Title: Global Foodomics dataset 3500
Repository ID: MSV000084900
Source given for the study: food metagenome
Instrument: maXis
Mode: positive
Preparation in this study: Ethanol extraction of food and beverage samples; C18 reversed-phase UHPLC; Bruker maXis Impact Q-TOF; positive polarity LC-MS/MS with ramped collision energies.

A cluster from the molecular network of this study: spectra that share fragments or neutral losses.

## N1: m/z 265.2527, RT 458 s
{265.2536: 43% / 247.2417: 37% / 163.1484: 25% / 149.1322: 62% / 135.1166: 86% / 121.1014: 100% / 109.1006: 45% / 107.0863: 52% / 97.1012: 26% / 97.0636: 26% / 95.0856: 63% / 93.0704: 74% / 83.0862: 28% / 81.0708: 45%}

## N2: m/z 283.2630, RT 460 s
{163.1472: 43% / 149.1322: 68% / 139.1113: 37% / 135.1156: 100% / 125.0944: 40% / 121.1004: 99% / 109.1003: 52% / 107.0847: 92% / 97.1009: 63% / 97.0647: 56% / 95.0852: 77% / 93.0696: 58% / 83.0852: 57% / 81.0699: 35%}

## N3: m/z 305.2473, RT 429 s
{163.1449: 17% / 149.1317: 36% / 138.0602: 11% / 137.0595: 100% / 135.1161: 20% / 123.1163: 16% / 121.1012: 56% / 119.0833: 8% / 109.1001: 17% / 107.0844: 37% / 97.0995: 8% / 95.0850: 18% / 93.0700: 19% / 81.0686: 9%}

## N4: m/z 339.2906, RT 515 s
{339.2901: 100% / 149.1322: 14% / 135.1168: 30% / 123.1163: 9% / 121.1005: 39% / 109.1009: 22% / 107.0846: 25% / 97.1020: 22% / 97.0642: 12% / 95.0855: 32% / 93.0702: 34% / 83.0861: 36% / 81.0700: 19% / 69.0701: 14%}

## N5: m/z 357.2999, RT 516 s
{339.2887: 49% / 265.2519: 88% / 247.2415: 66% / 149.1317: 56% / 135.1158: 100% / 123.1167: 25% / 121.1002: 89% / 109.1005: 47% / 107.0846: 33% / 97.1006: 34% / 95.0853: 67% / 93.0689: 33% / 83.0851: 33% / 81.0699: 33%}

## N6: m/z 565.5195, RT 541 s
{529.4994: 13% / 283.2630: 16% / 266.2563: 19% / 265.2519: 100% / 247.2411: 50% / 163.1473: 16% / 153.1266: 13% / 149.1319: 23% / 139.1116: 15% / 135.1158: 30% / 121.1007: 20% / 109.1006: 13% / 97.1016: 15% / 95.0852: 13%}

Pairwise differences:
N5 = N1 +C3H8O3 (92.0472)
N5 = N4 +H2O (18.0093)
N5 = N2 +C3H6O2 (74.0369)
N6 = N5 +C15H28 (208.2196)
N3 = N1 +C2O (39.9945)

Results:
N5: [M+H]+ of MG 18:1, C21H40O4; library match, given at the level the spectrum supports. Compound class: monoacylglycerol.
N1: The ion is C18H33O+. Estimated probability 1.00.
N4: The ion is C21H39O3+. Class: Glycerolipids.
N2: The ion is C18H35O2+. Class: Fatty Acyls.
N6: The ion is C36H69O4+. Class: Fatty Acyls.
N3: The ion is C20H33O2+.
